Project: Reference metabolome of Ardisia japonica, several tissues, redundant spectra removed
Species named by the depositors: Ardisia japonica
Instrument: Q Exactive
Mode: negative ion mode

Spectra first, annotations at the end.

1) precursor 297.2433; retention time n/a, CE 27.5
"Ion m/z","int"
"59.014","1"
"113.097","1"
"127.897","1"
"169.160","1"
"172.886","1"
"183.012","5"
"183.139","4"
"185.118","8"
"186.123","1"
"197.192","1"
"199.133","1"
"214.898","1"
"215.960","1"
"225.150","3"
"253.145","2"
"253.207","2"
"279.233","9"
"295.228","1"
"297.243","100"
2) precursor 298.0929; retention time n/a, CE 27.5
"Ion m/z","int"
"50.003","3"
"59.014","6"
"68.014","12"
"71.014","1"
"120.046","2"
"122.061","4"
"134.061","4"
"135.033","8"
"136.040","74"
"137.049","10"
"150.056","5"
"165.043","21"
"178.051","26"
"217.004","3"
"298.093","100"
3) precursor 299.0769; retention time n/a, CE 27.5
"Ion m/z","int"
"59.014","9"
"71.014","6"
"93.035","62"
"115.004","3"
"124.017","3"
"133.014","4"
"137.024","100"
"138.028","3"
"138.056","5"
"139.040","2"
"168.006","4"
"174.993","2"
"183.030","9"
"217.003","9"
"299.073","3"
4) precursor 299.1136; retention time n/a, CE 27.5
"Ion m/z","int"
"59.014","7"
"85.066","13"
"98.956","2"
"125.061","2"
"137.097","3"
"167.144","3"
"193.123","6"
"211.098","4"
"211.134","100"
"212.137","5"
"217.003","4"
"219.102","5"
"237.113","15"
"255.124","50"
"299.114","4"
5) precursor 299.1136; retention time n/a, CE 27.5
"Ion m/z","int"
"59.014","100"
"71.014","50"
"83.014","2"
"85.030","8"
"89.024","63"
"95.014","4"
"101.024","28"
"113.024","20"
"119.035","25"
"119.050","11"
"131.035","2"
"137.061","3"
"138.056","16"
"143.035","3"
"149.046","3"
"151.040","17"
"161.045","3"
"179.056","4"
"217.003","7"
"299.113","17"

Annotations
1 (297.2433): Ion formula C18H33O3-; adduct and structure open.
Peak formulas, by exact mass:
  59.014 C2H3O2-
  113.097 C7H13O- (C11H20O2 lost)
  169.160 C11H21O- (C7H12O2 lost)
  183.139 C11H19O2- (C7H14O lost)
  185.118 C10H17O3- (C8H16 lost)
  199.133 C11H19O3- (C7H14 lost)
  225.150 C13H21O3- (C5H12 lost)
  279.233 C18H31O2- (H2O lost)
  297.243 precursor
2 (298.0929): Ion C13H16NO7-, likely [M-H]- of C13H17NO7; structure open.
Peak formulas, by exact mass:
  59.014 C2H3O2-
  68.014 C3H2NO-
  122.061 C7H8NO- (C6H8O6 lost)
  134.061 C8H8NO- (C5H8O6 lost)
  135.033 C7H5NO2-•
  136.040 C7H6NO2- (C6H10O5 lost)
  137.049 C7H7NO2-•
  150.056 C8H8NO2- (C5H8O5 lost)
  165.043 C8H7NO3-•
  178.051 C9H8NO3- (C4H8O4 lost)
  298.093 precursor
3 (299.0769): Ion C13H15O8-, likely [M-H]- of C13H16O8; structure open.
Structure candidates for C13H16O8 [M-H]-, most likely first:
  Benzoic acid + 1O, O-Hex, O=C(O)c1ccc(OC2OC(CO)C(O)C(O)C2O)cc1, p=0.15
  not listed, p=0.85
Peak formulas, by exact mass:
  59.014 C2H3O2-
  71.014 C3H3O2-
  93.035 C6H5O-
  133.014 C4H5O5- (C9H10O3 lost)
  137.024 C7H5O3- (C6H10O5 lost)
  183.030 C8H7O5- (C5H8O3 lost)
4 (299.1136): Ion formula C14H19O7-; adduct and structure open.
Peak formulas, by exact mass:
  59.014 C2H3O2-
  85.066 C5H9O-
  193.123 C12H17O2- (C2H2O5 lost)
  211.098 C11H15O4- (C3H4O3 lost)
  211.134 C12H19O3- (C2O4 lost)
  219.102 C13H15O3- (CH4O4 lost)
  237.113 C13H17O4- (CH2O3 lost)
  255.124 C13H19O5- (CO2 lost)
  299.114 precursor
5 (299.1136): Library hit: Salidroside; C14H20O7; [M-H]-; OCC1OC(OCCc2ccc(O)cc2)C(O)C(O)C1O. A positional isomer or stereoisomer could give the same spectrum.
Peak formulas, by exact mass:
  59.014 C2H3O2-
  71.014 C3H3O2-
  83.014 C4H3O2-
  85.030 C4H5O2-
  89.024 C3H5O3-
  95.014 C5H3O2-
  101.024 C4H5O3- (C10H14O4 lost)
  113.024 C5H5O3- (C9H14O4 lost)
  119.035 C4H7O4- (C10H12O3 lost)
  119.050 C8H7O- (C6H12O6 lost)
  137.061 C8H9O2- (C6H10O5 lost)
  299.113 precursor
